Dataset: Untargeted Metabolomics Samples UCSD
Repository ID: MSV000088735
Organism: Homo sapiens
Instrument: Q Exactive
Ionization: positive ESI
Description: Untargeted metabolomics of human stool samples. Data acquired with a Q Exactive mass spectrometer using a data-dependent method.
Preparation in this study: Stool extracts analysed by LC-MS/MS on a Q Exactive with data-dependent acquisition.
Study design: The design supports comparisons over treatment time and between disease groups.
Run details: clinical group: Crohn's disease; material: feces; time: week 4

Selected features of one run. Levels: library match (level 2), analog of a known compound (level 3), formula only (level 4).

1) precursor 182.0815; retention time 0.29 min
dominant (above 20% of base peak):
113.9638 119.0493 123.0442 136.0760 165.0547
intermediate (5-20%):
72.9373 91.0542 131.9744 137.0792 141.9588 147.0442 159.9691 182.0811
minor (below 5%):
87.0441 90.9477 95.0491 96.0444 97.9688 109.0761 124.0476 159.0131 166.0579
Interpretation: C9H11NO3, seen as [M+H]+; assigned to Tyrosine, NC(Cc1ccc(O)cc1)C(=O)O. Class: Carboxylic acids and derivatives. (p = 0.94).
Peak formulas, by exact mass: 182.0811 = C9H12NO3+ precursor | 165.0547 = C9H9O3+ (loss of NH3) | 147.0442 = C9H7O2+ (loss of H2O + NH3) | 136.0760 = C8H10NO+ tyrosine immonium | 123.0442 = C7H7O2+ (loss of C2H5NO) | 119.0493 = C8H7O+ (loss of CH5NO2) | 91.0542 = C7H7+ benzyl/tropylium
Structure candidates for C9H11NO3 [M+H]+, most likely first: 0.94 Tyrosine, NC(Cc1ccc(O)cc1)C(=O)O | 0.06 none of these

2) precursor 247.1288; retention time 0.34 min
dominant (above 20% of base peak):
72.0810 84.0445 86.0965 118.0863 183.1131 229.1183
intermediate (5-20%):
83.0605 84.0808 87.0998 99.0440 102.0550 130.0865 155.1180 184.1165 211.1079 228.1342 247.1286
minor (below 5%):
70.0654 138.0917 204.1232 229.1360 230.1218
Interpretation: C10H19N2O5+; most likely C10H18N2O5 as [M+H]+. No structure assigned. Class: Carboxylic acids and derivatives. (p = 1.00).
Peak formulas, by exact mass: 247.1286 = C10H19N2O5+ precursor | 229.1183 = C10H17N2O4+ (loss of H2O) | 211.1079 = C10H15N2O3+ (loss of 2 H2O) | 183.1131 = C9H15N2O2+ (loss of CH2O2 + H2O) | 155.1180 = C8H15N2O+ (loss of C2H4O4) | 138.0917 = C8H12NO+ | 130.0865 = C6H12NO2+ | 118.0863 = C5H12NO2+ | 102.0550 = C4H8NO2+ | 99.0440 = C5H7O2+ | 86.0965 = C5H12N+ | 84.0808 = C5H10N+ | 84.0445 = C4H6NO+ | 83.0605 = C4H7N2+ | 72.0810 = C4H10N+
Structure candidates for C10H18N2O5 [M+H]+, most likely first: 0.49 H-glu-val-oh, CC(C)C(NC(=O)C(N)CCC(=O)O)C(=O)O | 0.09 gamma-glutamylvaline, CC(C)C(NC(=O)CCC(N)C(=O)O)C(=O)O | 0.42 none of these

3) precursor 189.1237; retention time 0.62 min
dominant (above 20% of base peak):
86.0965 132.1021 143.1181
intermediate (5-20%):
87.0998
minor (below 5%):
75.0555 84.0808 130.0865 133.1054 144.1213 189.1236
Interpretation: C8H17N2O3+; most likely C8H16N2O3 as [M+H]+. No structure assigned. Class: Carboxylic acids and derivatives. (p = 0.97).
Peak formulas, by exact mass: 189.1236 = C8H17N2O3+ precursor | 143.1181 = C7H15N2O+ (loss of CH2O2) | 132.1021 = C6H14NO2+ (loss of C2H3NO) | 86.0965 = C5H12N+ | 75.0555 = C2H7N2O+
Structure candidates for C8H16N2O3 [M+H]+, most likely first: 0.15 Gly-Ile, CCC(C)C(NC(=O)CN)C(=O)O | 0.12 Gly-Leu, CC(C)CC(NC(=O)CN)C(=O)O | 0.73 none of these

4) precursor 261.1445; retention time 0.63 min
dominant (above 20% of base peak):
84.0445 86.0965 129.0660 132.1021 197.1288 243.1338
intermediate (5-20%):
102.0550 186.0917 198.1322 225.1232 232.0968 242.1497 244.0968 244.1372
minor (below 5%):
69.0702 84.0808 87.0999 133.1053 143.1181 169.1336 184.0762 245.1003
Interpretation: C11H21N2O5+; most likely C11H20N2O5 as [M+H]+. No structure assigned. Class: Carboxylic acids and derivatives. (p = 0.97).
Peak formulas, by exact mass: 243.1338 = C11H19N2O4+ (loss of H2O) | 225.1232 = C11H17N2O3+ (loss of 2 H2O) | 197.1288 = C10H17N2O2+ (loss of CH2O2 + H2O) | 132.1021 = C6H14NO2+ | 129.0660 = C5H9N2O2+ | 102.0550 = C4H8NO2+ | 86.0965 = C5H12N+ | 84.0445 = C4H6NO+
Structure candidates for C11H20N2O5 [M+H]+, most likely first: 0.43 glutamylisoleucine, CCC(C)C(NC(=O)C(N)CCC(=O)O)C(=O)O | 0.03 Glu-Leu, CC(C)CC(NC(=O)C(N)CCC(=O)O)C(=O)O | 0.03 gamma-Glu-Ile, CCC(C)C(NC(=O)CCC(N)C(=O)O)C(=O)O | 0.51 none of these

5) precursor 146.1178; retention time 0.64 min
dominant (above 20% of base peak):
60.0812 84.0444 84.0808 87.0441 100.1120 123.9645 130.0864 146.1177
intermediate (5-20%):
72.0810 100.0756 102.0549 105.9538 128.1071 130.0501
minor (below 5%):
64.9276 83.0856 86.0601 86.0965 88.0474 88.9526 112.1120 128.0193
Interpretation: Composition C7H16NO2+; not identified further. (p = 1.00).
Peak formulas, by exact mass: 146.1177 = C7H16NO2+ precursor | 130.0864 = C6H12NO2+ (loss of CH4) | 128.1071 = C7H14NO+ (loss of H2O) | 102.0549 = C4H8NO2+ (loss of C3H8) | 100.1120 = C6H14N+ (loss of CH2O2) | 100.0756 = C5H10NO+ (loss of C2H6O) | 87.0441 = C4H7O2+ (loss of C3H9N) | 86.0965 = C5H12N+ (loss of C2H4O2) | 86.0601 = C4H8NO+ (loss of C3H8O) | 84.0808 = C5H10N+ (loss of C2H6O2) | 84.0444 = C4H6NO+ (loss of C3H10O) | 83.0856 = C6H11+ (loss of CH5NO2) | 72.0810 = C4H10N+ (loss of C3H6O2) | 60.0812 = C3H10N+ (loss of C4H6O2)

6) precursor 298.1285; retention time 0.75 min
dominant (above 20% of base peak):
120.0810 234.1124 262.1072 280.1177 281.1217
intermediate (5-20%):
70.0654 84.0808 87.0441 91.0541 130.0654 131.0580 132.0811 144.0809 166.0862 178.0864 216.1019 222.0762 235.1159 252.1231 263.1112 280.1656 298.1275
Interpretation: C14H20NO6+; most likely C14H19NO6 as [M+H]+. No structure assigned. Class: Carboxylic acids and derivatives. (p = 0.94).
Peak formulas, by exact mass: 298.1275 = C14H20NO6+ precursor | 280.1177 = C14H18NO5+ (loss of H2O) | 262.1072 = C14H16NO4+ (loss of 2 H2O) | 252.1231 = C13H18NO4+ (loss of CH2O2) | 234.1124 = C13H16NO3+ (loss of CH2O2 + H2O) | 222.0762 = C11H12NO4+ (loss of C3H8O2) | 216.1019 = C13H14NO2+ (loss of CH6O4) | 178.0864 = C10H12NO2+ | 166.0862 = C9H12NO2+ | 144.0809 = C10H10N+ | 132.0811 = C9H10N+ | 130.0654 = C9H8N+ | 120.0810 = C8H10N+ | 91.0541 = C7H7+ | 87.0441 = C4H7O2+ | 84.0808 = C5H10N+ | 70.0654 = C4H8N+
Structure candidates for C14H19NO6 [M+H]+, most likely first: 0.24 O=C(O)C(Cc1ccccc1)NCC1(O)OCC(O)C1O | 0.19 O=C(O)C(Cc1ccccc1)NCC(=O)C(O)C(O)CO | 0.57 none of these

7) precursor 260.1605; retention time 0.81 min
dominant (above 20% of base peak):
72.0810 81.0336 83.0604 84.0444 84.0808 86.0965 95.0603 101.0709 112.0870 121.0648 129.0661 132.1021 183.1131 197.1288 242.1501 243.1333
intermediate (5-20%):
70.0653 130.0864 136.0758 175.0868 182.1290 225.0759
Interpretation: C11H22N3O4+; most likely C11H21N3O4 as [M+H]+. No structure assigned. Class: Carboxylic acids and derivatives. (p = 0.97).
Peak formulas, by exact mass: 243.1333 = C11H19N2O4+ (loss of NH3) | 242.1501 = C11H20N3O3+ (loss of H2O) | 197.1288 = C10H17N2O2+ (loss of CH5NO2) | 183.1131 = C9H15N2O2+ (loss of C2H7NO2) | 182.1290 = C9H16N3O+ (loss of C2H6O3) | 175.0868 = C10H11N2O+ (loss of CH11NO3) | 136.0758 = C8H10NO+ | 132.1021 = C6H14NO2+ | 130.0864 = C6H12NO2+ | 129.0661 = C5H9N2O2+ | 121.0648 = C8H9O+ | 112.0870 = C5H10N3+ | 101.0709 = C4H9N2O+ | 95.0603 = C5H7N2+ | 86.0965 = C5H12N+ | 84.0808 = C5H10N+ | 84.0444 = C4H6NO+ | 83.0604 = C4H7N2+ | 81.0336 = C5H5O+ | 72.0810 = C4H10N+ | 70.0653 = C4H8N+

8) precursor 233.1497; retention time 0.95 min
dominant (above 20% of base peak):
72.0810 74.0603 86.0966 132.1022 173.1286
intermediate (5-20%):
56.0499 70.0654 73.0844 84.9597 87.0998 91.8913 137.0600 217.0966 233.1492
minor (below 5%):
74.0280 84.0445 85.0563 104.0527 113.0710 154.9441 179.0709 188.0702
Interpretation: C10H21N2O4+; most likely C10H20N2O4 as [M+H]+. No structure assigned. Class: Carboxylic acids and derivatives. (p = 0.97).
Peak formulas, by exact mass: 233.1492 = C10H21N2O4+ precursor | 173.1286 = C8H17N2O2+ (loss of C2H4O2) | 137.0600 = C8H9O2+ (loss of C2H12N2O2) | 132.1022 = C6H14NO2+ | 86.0966 = C5H12N+ | 84.0445 = C4H6NO+ | 74.0603 = C3H8NO+ | 72.0810 = C4H10N+ | 70.0654 = C4H8N+ | 56.0499 = C3H6N+
Structure candidates for C10H20N2O4 [M+H]+, most likely first: 0.23 COC(=O)C(NC(=O)C(N)C(C)O)C(C)C (in silico) | 0.77 none of these

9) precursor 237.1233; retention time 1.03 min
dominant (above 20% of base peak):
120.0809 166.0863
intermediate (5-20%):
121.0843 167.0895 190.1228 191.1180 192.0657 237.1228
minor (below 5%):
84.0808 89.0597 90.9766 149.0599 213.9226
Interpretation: Composition C12H17N2O3+; not identified further. Class: Carboxylic acids and derivatives. (p = 1.00).
Peak formulas, by exact mass: 237.1228 = C12H17N2O3+ precursor | 192.0657 = C10H10NO3+ (loss of C2H7N) | 191.1180 = C11H15N2O+ (loss of CH2O2) | 166.0863 = C9H12NO2+ (loss of C3H5NO) | 120.0809 = C8H10N+

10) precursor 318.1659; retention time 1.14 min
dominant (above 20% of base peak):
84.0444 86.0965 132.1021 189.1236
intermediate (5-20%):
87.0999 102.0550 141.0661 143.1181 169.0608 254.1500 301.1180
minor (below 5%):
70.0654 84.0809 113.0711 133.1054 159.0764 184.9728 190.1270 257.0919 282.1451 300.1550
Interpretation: C13H24N3O6+; most likely C13H23N3O6 as [M+H]+. No structure assigned. Class: Carboxylic acids and derivatives. (p = 0.98).
Peak formulas, by exact mass: 254.1500 = C12H20N3O3+ (loss of CH2O2 + H2O) | 189.1236 = C8H17N2O3+ | 169.0608 = C7H9N2O3+ | 143.1181 = C7H15N2O+ | 141.0661 = C6H9N2O2+ | 132.1021 = C6H14NO2+ | 102.0550 = C4H8NO2+ | 86.0965 = C5H12N+ | 84.0444 = C4H6NO+
Structure candidates for C13H23N3O6 [M+H]+, most likely first: 0.16 Glu-Gly-Leu, CC(C)CC(NC(=O)CNC(=O)C(N)CCC(=O)O)C(=O)O | 0.08 Glu-Gly-Ile, CCC(C)C(NC(=O)CNC(=O)C(N)CCC(=O)O)C(=O)O | 0.76 none of these

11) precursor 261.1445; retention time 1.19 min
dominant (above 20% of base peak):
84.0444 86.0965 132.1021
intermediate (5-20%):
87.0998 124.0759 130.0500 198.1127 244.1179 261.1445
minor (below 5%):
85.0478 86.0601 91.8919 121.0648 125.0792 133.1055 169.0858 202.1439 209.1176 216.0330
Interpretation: [M+H]+, C11H20N2O5, C(C)(C)CC(NC(=O)CCC(N)C(=O)O)C(=O)O, gamma-Glutamylleucine [level 2] Stereochemistry is not determined. Compound class: Organic acids and derivatives > Carboxylic acids and derivatives.
Peak formulas, by exact mass: 261.1445 = C11H21N2O5+ precursor | 244.1179 = C11H18NO5+ (loss of NH3) | 198.1127 = C10H16NO3+ (loss of CH5NO2) | 169.0858 = C9H13O3+ (loss of C2H8N2O2) | 132.1021 = C6H14NO2+ | 130.0500 = C5H8NO3+ | 86.0965 = C5H12N+ | 86.0601 = C4H8NO+ | 84.0444 = C4H6NO+

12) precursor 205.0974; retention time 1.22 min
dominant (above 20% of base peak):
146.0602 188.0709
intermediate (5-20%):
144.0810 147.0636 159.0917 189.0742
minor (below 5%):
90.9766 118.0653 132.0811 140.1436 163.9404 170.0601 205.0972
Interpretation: [M+H]+, C11H12N2O2, NC(Cc1c[nH]c2ccccc12)C(=O)O, Tryptophan [level 2] Could also be O=C(O)CNCc1c[nH]c2ccccc12. Compound class: Organoheterocyclic compounds > Indoles and derivatives.
Peak formulas, by exact mass: 205.0972 = C11H13N2O2+ precursor | 188.0709 = C11H10NO2+ (loss of NH3) | 170.0601 = C11H8NO+ (loss of H2O + NH3) | 159.0917 = C10H11N2+ (loss of CH2O2) | 146.0602 = C9H8NO+ (loss of C2H5NO) | 144.0810 = C10H10N+ (loss of CH3NO2) | 132.0811 = C9H10N+ (loss of C2H3NO2) | 118.0653 = C8H8N+ (loss of C3H5NO2)

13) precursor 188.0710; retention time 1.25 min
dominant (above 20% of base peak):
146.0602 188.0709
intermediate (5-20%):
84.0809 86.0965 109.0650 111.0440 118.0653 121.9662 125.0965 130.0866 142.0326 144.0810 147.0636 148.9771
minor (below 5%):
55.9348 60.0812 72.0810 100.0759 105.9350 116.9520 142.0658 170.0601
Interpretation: Composition C11H10NO2+; not identified further. Possibly formed in the source. (p = 0.99).
Peak formulas, by exact mass: 188.0709 = C11H10NO2+ precursor | 170.0601 = C11H8NO+ (loss of H2O) | 146.0602 = C9H8NO+ (loss of C2H2O) | 144.0810 = C10H10N+ (loss of CO2) | 142.0658 = C10H8N+ (loss of CH2O2) | 118.0653 = C8H8N+ (loss of C3H2O2) | 111.0440 = C6H7O2+ (loss of C5H3N)

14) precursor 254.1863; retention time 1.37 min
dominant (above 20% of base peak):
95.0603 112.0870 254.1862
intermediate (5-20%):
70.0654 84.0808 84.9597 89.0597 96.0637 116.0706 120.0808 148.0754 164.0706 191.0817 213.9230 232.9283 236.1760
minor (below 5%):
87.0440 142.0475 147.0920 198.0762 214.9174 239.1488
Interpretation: C13H24N3O2+; most likely C13H23N3O2 as [M+H]+. No structure assigned. Class: Fatty Acyls. (p = 0.95).
Peak formulas, by exact mass: 254.1862 = C13H24N3O2+ precursor | 236.1760 = C13H22N3O+ (loss of H2O) | 120.0808 = C8H10N+ | 116.0706 = C5H10NO2+ | 112.0870 = C5H10N3+ | 95.0603 = C5H7N2+ | 87.0440 = C4H7O2+ | 84.0808 = C5H10N+ | 70.0654 = C4H8N+

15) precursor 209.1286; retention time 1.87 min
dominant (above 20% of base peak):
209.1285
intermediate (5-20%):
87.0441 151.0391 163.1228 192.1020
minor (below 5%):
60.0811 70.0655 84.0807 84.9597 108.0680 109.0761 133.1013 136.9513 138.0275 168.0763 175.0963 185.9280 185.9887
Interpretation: Composition C11H17N2O2+; not identified further. (p = 0.97).
Peak formulas, by exact mass: 209.1285 = C11H17N2O2+ precursor | 192.1020 = C11H14NO2+ (loss of NH3) | 163.1228 = C10H15N2+ (loss of CH2O2) | 133.1013 = C10H13+ (loss of CH4N2O2) | 109.0761 = C6H9N2+ | 108.0680 = C6H8N2+• | 87.0441 = C4H7O2+ | 84.0807 = C5H10N+ | 70.0655 = C4H8N+ | 60.0811 = C3H10N+

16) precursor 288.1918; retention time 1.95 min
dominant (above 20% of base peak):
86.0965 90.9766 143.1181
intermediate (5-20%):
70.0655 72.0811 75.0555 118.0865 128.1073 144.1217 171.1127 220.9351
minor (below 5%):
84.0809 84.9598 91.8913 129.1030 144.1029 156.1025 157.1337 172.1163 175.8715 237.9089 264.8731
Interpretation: C13H26N3O4+; most likely C13H25N3O4 as [M+H]+. No structure assigned. (p = 0.98).
Peak formulas, by exact mass: 171.1127 = C8H15N2O2+ | 156.1025 = C8H14NO2+ | 143.1181 = C7H15N2O+ | 128.1073 = C7H14NO+ | 118.0865 = C5H12NO2+ | 86.0965 = C5H12N+ | 75.0555 = C2H7N2O+ | 72.0811 = C4H10N+ | 70.0655 = C4H8N+
Structure candidates for C13H25N3O4 [M+H]+, most likely first: 0.21 Gly-Ile-Val, CCC(C)C(NC(=O)CN)C(=O)NC(C(=O)O)C(C)C | 0.10 Gly-Leu-Val, CC(C)CC(NC(=O)CN)C(=O)NC(C(=O)O)C(C)C | 0.69 none of these

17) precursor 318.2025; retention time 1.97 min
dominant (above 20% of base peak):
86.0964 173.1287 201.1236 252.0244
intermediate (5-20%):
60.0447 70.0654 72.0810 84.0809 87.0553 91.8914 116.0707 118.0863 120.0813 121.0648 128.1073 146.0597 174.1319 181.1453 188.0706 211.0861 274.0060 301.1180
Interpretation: C14H28N3O5+; most likely C14H27N3O5 as [M+H]+. No structure assigned. Class: Carboxylic acids and derivatives. (p = 0.94).
Peak formulas, by exact mass: 201.1236 = C9H17N2O3+ | 173.1287 = C8H17N2O2+ | 146.0597 = C9H8NO+ | 128.1073 = C7H14NO+ | 121.0648 = C8H9O+ | 120.0813 = C8H10N+ | 118.0863 = C5H12NO2+ | 116.0707 = C5H10NO2+ | 87.0553 = C3H7N2O+ | 86.0964 = C5H12N+ | 84.0809 = C5H10N+ | 72.0810 = C4H10N+ | 70.0654 = C4H8N+ | 60.0447 = C2H6NO+
Structure candidates for C14H27N3O5 [M+H]+, most likely first: 0.35 Ser-Ile-Val, CCC(C)C(NC(=O)C(N)CO)C(=O)NC(C(=O)O)C(C)C | 0.11 Ser-Leu-Val, CC(C)CC(NC(=O)C(N)CO)C(=O)NC(C(=O)O)C(C)C | 0.54 none of these

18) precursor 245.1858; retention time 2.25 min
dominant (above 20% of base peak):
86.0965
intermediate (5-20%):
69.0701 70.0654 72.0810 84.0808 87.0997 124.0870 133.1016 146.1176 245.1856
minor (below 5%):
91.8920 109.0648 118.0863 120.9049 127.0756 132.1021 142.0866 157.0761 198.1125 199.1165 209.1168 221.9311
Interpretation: Level 3: C12H24N2O3 | [M+H]+ | H-Leu-Ile-OH or isomer | CCC(C)C(NC(=O)C(N)CC(C)C)C(=O)O. (Organic acids and derivatives > Carboxylic acids and derivatives).
Peak formulas, by exact mass: 245.1856 = C12H25N2O3+ precursor | 146.1176 = C7H16NO2+ (loss of C5H9NO) | 133.1016 = C10H13+ | 132.1021 = C6H14NO2+ | 86.0965 = C5H12N+ | 84.0808 = C5H10N+ | 72.0810 = C4H10N+ | 70.0654 = C4H8N+ | 69.0701 = C5H9+

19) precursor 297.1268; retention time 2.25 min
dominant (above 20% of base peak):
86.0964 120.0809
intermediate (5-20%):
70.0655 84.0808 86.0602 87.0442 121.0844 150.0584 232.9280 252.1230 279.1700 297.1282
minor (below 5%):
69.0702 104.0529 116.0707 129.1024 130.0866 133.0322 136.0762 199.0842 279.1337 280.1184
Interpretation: [M+H]+ of C14H20N2O3S: H-Phe-Met-OH, CSCCC(NC(=O)C(N)Cc1ccccc1)C(=O)O, or an isomer much like it. Class: Carboxylic acids and derivatives. (p = 0.90).
Peak formulas, by exact mass: 297.1282 = C14H21N2O3S+ precursor | 150.0584 = C5H12NO2S+ | 136.0762 = C8H10NO+ | 130.0866 = C6H12NO2+ | 129.1024 = C6H13N2O+ | 120.0809 = C8H10N+ | 87.0442 = C4H7O2+ | 86.0964 = C5H12N+ | 86.0602 = C4H8NO+ | 84.0808 = C5H10N+ | 70.0655 = C4H8N+ | 69.0702 = C5H9+
Structure candidates for C14H20N2O3S [M+H]+, most likely first: 0.90 H-Phe-Met-OH, CSCCC(NC(=O)C(N)Cc1ccccc1)C(=O)O | 0.10 none of these

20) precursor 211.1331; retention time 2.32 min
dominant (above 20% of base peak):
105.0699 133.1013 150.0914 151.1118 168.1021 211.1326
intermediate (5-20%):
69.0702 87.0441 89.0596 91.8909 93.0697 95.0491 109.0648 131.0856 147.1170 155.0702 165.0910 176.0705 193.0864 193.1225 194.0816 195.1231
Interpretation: C12H19O3+; most likely C12H18O3 as [M+H]+. No structure assigned. (p = 0.94).
Peak formulas, by exact mass: 211.1326 = C12H19O3+ precursor | 193.1225 = C12H17O2+ (loss of H2O) | 165.0910 = C10H13O2+ (loss of C2H6O) | 155.0702 = C8H11O3+ (loss of C4H8) | 151.1118 = C10H15O+ (loss of C2H4O2) | 147.1170 = C11H15+ (loss of CH2O2 + H2O) | 133.1013 = C10H13+ (loss of C2H6O3) | 131.0856 = C10H11+ (loss of C2H8O3) | 109.0648 = C7H9O+ | 105.0699 = C8H9+ | 95.0491 = C6H7O+ | 93.0697 = C7H9+ | 87.0441 = C4H7O2+ | 69.0702 = C5H9+
Structure candidates for C12H18O3 [M+H]+, most likely first: 0.39 Jasmonic acid, CCC=CCC1C(=O)CCC1CC(=O)O | 0.61 none of these

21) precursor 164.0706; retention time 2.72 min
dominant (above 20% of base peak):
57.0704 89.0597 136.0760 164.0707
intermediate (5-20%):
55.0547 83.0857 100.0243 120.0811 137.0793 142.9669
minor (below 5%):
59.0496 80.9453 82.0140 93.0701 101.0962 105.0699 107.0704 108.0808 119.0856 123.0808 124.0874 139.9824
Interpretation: Composition C9H10NO2+; not identified further. (p = 0.95).
Peak formulas, by exact mass: 164.0707 = C9H10NO2+ precursor | 136.0760 = C8H10NO+ (loss of CO) | 120.0811 = C8H10N+ (loss of CO2) | 55.0547 = C4H7+

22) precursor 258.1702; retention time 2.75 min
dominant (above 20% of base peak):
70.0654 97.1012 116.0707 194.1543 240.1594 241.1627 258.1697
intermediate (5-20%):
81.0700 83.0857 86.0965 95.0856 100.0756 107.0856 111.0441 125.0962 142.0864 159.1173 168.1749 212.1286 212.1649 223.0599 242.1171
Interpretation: Level 3: related to the [M+H]+ ion of 3-hydroxynonanoyl proline, CCCCCCC(O)CC(=O)N1CCCC1C(=O)O, with -CH2 (-14.0157 Da). So [M+H]+ of C13H23NO4. The scaffold is a hypothesis.
Peak formulas, by exact mass: 258.1697 = C13H24NO4+ precursor | 240.1594 = C13H22NO3+ (loss of H2O) | 212.1649 = C12H22NO2+ (loss of CH2O2) | 194.1543 = C12H20NO+ (loss of CH2O2 + H2O) | 125.0962 = C8H13O+ | 116.0707 = C5H10NO2+ | 107.0856 = C8H11+ | 97.1012 = C7H13+ | 95.0856 = C7H11+ | 83.0857 = C6H11+ | 81.0700 = C6H9+ | 70.0654 = C4H8N+

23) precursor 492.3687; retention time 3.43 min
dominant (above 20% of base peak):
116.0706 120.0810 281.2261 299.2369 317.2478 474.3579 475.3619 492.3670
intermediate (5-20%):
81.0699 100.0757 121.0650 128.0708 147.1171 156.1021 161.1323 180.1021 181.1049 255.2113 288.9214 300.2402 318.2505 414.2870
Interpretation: Composition C29H50NO5+; not identified further. (p = 0.96).
Peak formulas, by exact mass: 492.3670 = C29H50NO5+ precursor | 474.3579 = C29H48NO4+ (loss of H2O) | 317.2478 = C21H33O2+ | 299.2369 = C21H31O+ | 255.2113 = C19H27+ | 180.1021 = C10H14NO2+ | 161.1323 = C12H17+ | 156.1021 = C8H14NO2+ | 147.1171 = C11H15+ | 128.0708 = C6H10NO2+ | 121.0650 = C8H9O+ | 120.0810 = C8H10N+ | 116.0706 = C5H10NO2+ | 100.0757 = C5H10NO+ | 81.0699 = C6H9+

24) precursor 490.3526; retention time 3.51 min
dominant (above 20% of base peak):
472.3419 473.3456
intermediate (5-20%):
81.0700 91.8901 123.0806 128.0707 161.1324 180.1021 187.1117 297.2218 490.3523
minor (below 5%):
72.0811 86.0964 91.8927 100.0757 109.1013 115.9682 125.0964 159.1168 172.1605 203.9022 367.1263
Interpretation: Composition C29H48NO5+; not identified further. (p = 0.99).
Peak formulas, by exact mass: 490.3523 = C29H48NO5+ precursor | 472.3419 = C29H46NO4+ (loss of H2O) | 297.2218 = C21H29O+ | 187.1117 = C13H15O+ | 180.1021 = C10H14NO2+ | 161.1324 = C12H17+ | 128.0707 = C6H10NO2+ | 123.0806 = C8H11O+ | 100.0757 = C5H10NO+ | 86.0964 = C5H12N+ | 81.0700 = C6H9+

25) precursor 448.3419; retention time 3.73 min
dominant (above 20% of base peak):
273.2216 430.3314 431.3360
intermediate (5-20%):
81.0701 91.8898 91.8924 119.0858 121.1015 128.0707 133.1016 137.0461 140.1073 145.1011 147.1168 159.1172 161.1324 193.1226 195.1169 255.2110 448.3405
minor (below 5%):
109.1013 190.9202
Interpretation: Composition C27H46NO4+; not identified further. Class: Steroids and steroid derivatives. (p = 1.00).
Peak formulas, by exact mass: 448.3405 = C27H46NO4+ precursor | 430.3314 = C27H44NO3+ (loss of H2O) | 273.2216 = C19H29O+ | 255.2110 = C19H27+ | 195.1169 = C15H15+ | 193.1226 = C12H17O2+ | 161.1324 = C12H17+ | 159.1172 = C12H15+ | 147.1168 = C11H15+ | 145.1011 = C11H13+ | 140.1073 = C8H14NO+ | 133.1016 = C10H13+ | 128.0707 = C6H10NO2+ | 121.1015 = C9H13+ | 119.0858 = C9H11+ | 109.1013 = C8H13+ | 81.0701 = C6H9+
